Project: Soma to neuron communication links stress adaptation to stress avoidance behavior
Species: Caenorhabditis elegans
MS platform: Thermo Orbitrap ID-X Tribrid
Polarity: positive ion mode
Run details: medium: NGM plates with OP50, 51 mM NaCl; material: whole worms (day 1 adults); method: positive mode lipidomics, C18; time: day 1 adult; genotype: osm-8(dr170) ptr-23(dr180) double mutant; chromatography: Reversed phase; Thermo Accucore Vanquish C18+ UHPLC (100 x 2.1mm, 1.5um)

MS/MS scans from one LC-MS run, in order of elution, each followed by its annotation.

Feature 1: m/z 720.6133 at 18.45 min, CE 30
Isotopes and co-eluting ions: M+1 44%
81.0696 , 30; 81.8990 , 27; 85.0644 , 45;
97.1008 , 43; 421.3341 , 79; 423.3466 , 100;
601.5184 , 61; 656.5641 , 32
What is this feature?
Best ion formula, uncertain: C44H82NO6+.
Annotated peaks: m/z 81.0696 C6H9+ | m/z 85.0644 C5H9O+ | m/z 97.1008 C7H13+ | m/z 423.3466 C26H47O4+ | m/z 601.5184 C39H69O4+

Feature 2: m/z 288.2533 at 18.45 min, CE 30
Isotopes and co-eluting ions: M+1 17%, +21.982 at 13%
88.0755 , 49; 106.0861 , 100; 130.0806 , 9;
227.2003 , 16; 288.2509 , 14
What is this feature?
[M+H]+ of C16H33NO3: Lauryl diethanolamide, CCCCCCCCCCCC(=O)N(CCO)CCO, or an isomer much like it. Class: Fatty Acyls.
Candidates for C16H33NO3 [M+H]+, with the chance of each: Lauryl diethanolamide, CCCCCCCCCCCC(=O)N(CCO)CCO 0.16 | not listed 0.84
Annotated peaks: m/z 88.0755 C4H10NO+ | m/z 106.0861 C4H12NO2+ | m/z 227.2003 C14H27O2+ loss of C2H7NO | m/z 288.2509 precursor

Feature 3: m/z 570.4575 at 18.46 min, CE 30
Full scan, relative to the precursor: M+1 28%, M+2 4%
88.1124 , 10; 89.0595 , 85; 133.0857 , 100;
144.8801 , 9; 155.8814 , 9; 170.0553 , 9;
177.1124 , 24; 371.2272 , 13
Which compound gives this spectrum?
Likely formula C29H60O9 ([M+NH4]+, ion C29H64NO9+). Class: Organooxygen compounds.
Candidates for C29H60O9 [M+NH4]+, with the chance of each: CCCCCCCCCCCC(C)OCCOCCOCCOCCOCCOCCOCCOCCO 0.26 | CCCCCCCCCCCCCOCCOCCOCCOCCOCCOCCOCCOCCO 0.14 | CCCCCCCCCCC(CC)OCCOCCOCCOCCOCCOCCOCCOCCO (in silico) 0.04 | CCCCCCC(CCCCCC)OCCOCCOCCOCCOCCOCCOCCOCCO (in silico) 0.03 | not listed 0.53
Annotated peaks: m/z 89.0595 C4H9O2+ | m/z 133.0857 C6H13O3+ | m/z 177.1124 C8H17O4+ | m/z 371.2272 C16H35O9+

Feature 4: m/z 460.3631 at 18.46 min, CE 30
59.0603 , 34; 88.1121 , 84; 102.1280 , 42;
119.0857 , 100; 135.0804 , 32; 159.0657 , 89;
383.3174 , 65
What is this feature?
Composition C25H50NO6+; not identified further.
Annotated peaks: m/z 119.0857 C9H11+ | m/z 135.0804 C9H11O+ | m/z 159.0657 C7H11O4+

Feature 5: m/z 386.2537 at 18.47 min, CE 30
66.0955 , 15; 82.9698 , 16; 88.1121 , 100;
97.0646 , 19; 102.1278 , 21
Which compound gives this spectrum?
Composition C20H36NO6+; not identified further.
Annotated peaks: m/z 88.1121 C5H14N+ | m/z 97.0646 C6H9O+ | m/z 102.1278 C6H16N+

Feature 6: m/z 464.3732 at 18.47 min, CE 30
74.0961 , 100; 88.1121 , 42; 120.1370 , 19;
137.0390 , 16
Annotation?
Composition C28H50NO4+; not identified further.
Annotated peaks: m/z 74.0961 C4H12N+ | m/z 88.1121 C5H14N+

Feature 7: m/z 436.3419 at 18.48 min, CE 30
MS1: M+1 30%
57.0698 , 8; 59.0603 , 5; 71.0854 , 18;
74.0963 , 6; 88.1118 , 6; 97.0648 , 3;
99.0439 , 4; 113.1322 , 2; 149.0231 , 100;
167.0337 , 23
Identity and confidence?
Likely formula C26H42O4 ([M+NH4]+, ion C26H46NO4+). Class: Benzene and substituted derivatives.
Annotated peaks: m/z 57.0698 C4H9+ | m/z 71.0854 C5H11+ | m/z 149.0231 C8H5O3+ | m/z 167.0337 C8H7O4+

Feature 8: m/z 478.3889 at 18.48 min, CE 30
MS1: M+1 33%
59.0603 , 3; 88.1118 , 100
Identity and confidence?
Composition C29H52NO4+; not identified further. Class: Steroids and steroid derivatives.
Annotated peaks: m/z 88.1118 C5H14N+

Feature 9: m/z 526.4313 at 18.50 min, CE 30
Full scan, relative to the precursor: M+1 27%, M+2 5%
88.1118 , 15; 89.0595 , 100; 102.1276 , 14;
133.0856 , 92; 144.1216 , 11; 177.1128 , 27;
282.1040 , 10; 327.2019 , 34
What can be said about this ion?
Likely formula C27H56O8 ([M+NH4]+, ion C27H60NO8+). Class: Organooxygen compounds.
Candidates for C27H56O8 [M+NH4]+, with the chance of each: CCCCCCCCCCCCCOCCOCCOCCOCCOCCOCCOCCO 0.19 | CCCCCCCCCCCC(C)OCCOCCOCCOCCOCCOCCOCCO (in silico) 0.10 | not listed 0.71

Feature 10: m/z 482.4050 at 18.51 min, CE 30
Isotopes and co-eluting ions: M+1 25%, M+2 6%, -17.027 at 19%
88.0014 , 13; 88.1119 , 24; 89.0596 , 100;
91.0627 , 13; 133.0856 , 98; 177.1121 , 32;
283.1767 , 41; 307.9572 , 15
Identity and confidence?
Composition C25H56NO7+; not identified further. Class: Organooxygen compounds.

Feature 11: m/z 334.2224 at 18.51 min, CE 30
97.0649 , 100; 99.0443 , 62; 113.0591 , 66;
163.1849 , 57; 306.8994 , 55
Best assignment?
Composition C16H32NO6+; not identified further.
Candidates for C16H31NO6 [M+H]+, with the chance of each: CNC1C(C)OC(OC2C(C)OC(OC)CC2OC)CC1OC 0.10 | not listed 0.90
Annotated peaks: m/z 97.0649 C6H9O+ | m/z 99.0443 C5H7O2+ | m/z 113.0591 C6H9O2+

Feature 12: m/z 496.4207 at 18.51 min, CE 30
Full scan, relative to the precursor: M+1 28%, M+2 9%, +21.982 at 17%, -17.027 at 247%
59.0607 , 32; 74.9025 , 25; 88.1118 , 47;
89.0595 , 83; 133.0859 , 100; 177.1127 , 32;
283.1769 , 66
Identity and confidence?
Composition C26H58NO7+; not identified further.

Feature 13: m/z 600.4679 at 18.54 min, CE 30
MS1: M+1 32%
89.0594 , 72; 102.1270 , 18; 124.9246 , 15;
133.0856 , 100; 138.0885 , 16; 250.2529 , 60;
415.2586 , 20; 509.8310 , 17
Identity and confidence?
Composition C30H66NO10+; not identified further. Class: Organooxygen compounds.
Annotated peaks: m/z 89.0594 C4H9O2+ | m/z 133.0856 C6H13O3+ | m/z 250.2529 C17H32N+

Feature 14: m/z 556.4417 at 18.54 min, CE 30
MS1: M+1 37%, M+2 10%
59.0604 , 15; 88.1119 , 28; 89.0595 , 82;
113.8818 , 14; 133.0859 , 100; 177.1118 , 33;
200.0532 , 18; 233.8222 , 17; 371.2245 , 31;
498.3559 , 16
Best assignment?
Composition C28H62NO9+; not identified further. Class: Organooxygen compounds.
Annotated peaks: m/z 89.0595 C4H9O2+ | m/z 133.0859 C6H13O3+ | m/z 177.1118 C8H17O4+

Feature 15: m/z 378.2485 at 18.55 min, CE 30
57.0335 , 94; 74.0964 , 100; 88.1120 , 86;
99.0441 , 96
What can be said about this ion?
Composition C18H36NO7+; not identified further.
Annotated peaks: m/z 57.0335 C3H5O+ | m/z 74.0964 C4H12N+ | m/z 88.1120 C5H14N+ | m/z 99.0441 C5H7O2+

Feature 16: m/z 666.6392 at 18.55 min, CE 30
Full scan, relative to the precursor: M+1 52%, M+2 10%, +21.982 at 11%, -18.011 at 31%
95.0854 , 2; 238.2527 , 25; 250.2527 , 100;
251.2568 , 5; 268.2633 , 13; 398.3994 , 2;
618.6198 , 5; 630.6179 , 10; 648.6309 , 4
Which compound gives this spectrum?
Composition C42H84NO4+; not identified further. Class: Sphingolipids.
Annotated peaks: m/z 238.2527 C16H32N+ | m/z 250.2527 C17H32N+ | m/z 268.2633 C17H34NO+ | m/z 630.6179 C42H80NO2+ loss of 2 H2O

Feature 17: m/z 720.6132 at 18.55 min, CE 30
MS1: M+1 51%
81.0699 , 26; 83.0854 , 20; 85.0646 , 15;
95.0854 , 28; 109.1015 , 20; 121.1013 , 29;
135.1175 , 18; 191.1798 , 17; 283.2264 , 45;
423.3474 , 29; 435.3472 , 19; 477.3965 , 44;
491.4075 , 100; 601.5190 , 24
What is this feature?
Likely formula C44H78O6 ([M+NH4]+, ion C44H82NO6+). Class: Glycerolipids.
Annotated peaks: m/z 81.0699 C6H9+ | m/z 83.0854 C6H11+ | m/z 85.0646 C5H9O+ | m/z 95.0854 C7H11+ | m/z 109.1015 C8H13+ | m/z 121.1013 C9H13+ | m/z 135.1175 C10H15+ | m/z 191.1798 C14H23+ | m/z 283.2264 C17H31O3+ | m/z 435.3472 C27H47O4+ | m/z 491.4075 C31H55O4+ | m/z 601.5190 C39H69O4+

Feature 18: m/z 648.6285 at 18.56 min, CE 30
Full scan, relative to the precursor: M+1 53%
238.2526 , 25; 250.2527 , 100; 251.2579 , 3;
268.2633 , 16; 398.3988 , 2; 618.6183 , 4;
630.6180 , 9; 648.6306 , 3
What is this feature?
Composition C42H82NO3+; not identified further. Class: Sphingolipids.
Annotated peaks: m/z 238.2526 C16H32N+ | m/z 250.2527 C17H32N+ | m/z 268.2633 C17H34NO+ | m/z 618.6183 C41H80NO2+ loss of CH2O | m/z 630.6180 C42H80NO2+ loss of H2O | m/z 648.6306 precursor

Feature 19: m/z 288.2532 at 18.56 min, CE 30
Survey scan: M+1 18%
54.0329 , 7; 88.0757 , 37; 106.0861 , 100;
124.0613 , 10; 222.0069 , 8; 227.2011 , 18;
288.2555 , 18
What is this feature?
[M+H]+ of C16H33NO3: Lauryl diethanolamide, CCCCCCCCCCCC(=O)N(CCO)CCO, or an isomer much like it. Class: Fatty Acyls.
Candidates for C16H33NO3 [M+H]+, with the chance of each: Lauryl diethanolamide, CCCCCCCCCCCC(=O)N(CCO)CCO 0.16 | not listed 0.84
Annotated peaks: m/z 54.0329 C3H4N+ | m/z 88.0757 C4H10NO+ | m/z 106.0861 C4H12NO2+ | m/z 227.2011 C14H27O2+ loss of C2H7NO | m/z 288.2555 precursor

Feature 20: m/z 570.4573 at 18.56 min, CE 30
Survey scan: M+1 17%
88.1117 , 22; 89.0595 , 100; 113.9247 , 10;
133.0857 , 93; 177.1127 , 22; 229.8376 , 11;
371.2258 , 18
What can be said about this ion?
Composition C29H64NO9+; not identified further. Class: Organooxygen compounds.
Annotated peaks: m/z 89.0595 C4H9O2+ | m/z 133.0857 C6H13O3+ | m/z 177.1127 C8H17O4+ | m/z 371.2258 C16H35O9+

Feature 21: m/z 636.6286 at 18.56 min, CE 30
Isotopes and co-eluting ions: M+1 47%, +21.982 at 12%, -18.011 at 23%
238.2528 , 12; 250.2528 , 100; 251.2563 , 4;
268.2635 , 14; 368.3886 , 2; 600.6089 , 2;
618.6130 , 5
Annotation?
Likely formula C41H81NO3 ([M+H]+, ion C41H82NO3+). Class: Sphingolipids.
Annotated peaks: m/z 238.2528 C16H32N+ | m/z 250.2528 C17H32N+ | m/z 268.2635 C17H34NO+

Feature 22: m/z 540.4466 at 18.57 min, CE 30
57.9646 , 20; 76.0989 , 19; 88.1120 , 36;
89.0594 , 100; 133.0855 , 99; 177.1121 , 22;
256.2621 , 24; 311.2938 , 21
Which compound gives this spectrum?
Composition C28H62NO8+; not identified further. Class: Organooxygen compounds.
Annotated peaks: m/z 256.2621 C16H34NO+

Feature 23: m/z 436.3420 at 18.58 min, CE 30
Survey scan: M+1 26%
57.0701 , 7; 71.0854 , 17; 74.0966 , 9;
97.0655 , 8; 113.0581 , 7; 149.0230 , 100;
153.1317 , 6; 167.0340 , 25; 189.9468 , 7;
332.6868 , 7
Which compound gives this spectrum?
Likely formula C26H42O4 ([M+NH4]+, ion C26H46NO4+). Class: Benzene and substituted derivatives.
Annotated peaks: m/z 57.0701 C4H9+ | m/z 71.0854 C5H11+ | m/z 97.0655 C6H9O+ | m/z 149.0230 C8H5O3+ | m/z 167.0340 C8H7O4+

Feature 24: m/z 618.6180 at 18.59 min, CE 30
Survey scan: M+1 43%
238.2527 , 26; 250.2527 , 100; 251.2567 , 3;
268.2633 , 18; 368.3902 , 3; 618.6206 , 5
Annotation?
Composition C41H80NO2+; not identified further. Class: Sphingolipids.
Annotated peaks: m/z 238.2527 C16H32N+ | m/z 250.2527 C17H32N+ | m/z 268.2633 C17H34NO+ | m/z 618.6206 precursor

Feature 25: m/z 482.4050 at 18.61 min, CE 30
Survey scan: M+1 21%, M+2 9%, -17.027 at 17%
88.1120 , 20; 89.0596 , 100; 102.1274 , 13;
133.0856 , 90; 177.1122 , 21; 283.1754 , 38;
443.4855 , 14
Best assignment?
Composition C25H56NO7+; not identified further. Class: Organooxygen compounds.
Annotated peaks: m/z 283.1754 C12H27O7+

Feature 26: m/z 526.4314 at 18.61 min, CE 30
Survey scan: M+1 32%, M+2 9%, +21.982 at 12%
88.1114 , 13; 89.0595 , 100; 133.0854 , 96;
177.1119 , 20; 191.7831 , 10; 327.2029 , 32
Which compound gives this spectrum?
Likely formula C27H56O8 ([M+NH4]+, ion C27H60NO8+). Class: Organooxygen compounds.
Candidates for C27H56O8 [M+NH4]+, with the chance of each: CCCCCCCCCCCCCOCCOCCOCCOCCOCCOCCOCCO 0.19 | CCCCCCCCCCCC(C)OCCOCCOCCOCCOCCOCCOCCO (in silico) 0.10 | not listed 0.71

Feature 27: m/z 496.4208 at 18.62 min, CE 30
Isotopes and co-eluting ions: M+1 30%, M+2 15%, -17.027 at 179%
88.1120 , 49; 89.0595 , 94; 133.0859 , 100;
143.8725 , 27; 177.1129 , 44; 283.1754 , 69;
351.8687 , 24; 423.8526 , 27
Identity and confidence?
Composition C26H58NO7+; not identified further.
Annotated peaks: m/z 283.1754 C12H27O7+

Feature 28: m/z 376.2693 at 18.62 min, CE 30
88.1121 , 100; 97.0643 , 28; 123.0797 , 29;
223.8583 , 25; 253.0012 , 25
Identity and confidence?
Composition C19H38NO6+; not identified further.
Annotated peaks: m/z 88.1121 C5H14N+ | m/z 97.0643 C6H9O+ | m/z 123.0797 C8H11O+

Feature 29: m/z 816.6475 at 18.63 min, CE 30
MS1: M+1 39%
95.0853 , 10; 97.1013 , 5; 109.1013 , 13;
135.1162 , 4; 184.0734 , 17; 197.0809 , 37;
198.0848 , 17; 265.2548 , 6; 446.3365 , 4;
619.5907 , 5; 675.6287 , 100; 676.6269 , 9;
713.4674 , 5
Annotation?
Composition C46H91NO8P+; not identified further. Class: Glycerophospholipids.
Annotated peaks: m/z 95.0853 C7H11+ | m/z 97.1013 C7H13+ | m/z 109.1013 C8H13+ | m/z 135.1162 C10H15+ | m/z 184.0734 C5H15NO4P+ | m/z 197.0809 C10H13O4+ | m/z 675.6287 C44H83O4+

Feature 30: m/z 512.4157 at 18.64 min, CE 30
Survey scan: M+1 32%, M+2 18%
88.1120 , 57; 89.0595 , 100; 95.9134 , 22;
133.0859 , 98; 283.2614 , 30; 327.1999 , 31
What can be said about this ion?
Composition C26H58NO8+; not identified further. Class: Organooxygen compounds.
Annotated peaks: m/z 89.0595 C4H9O2+ | m/z 133.0859 C6H13O3+ | m/z 327.1999 C14H31O8+
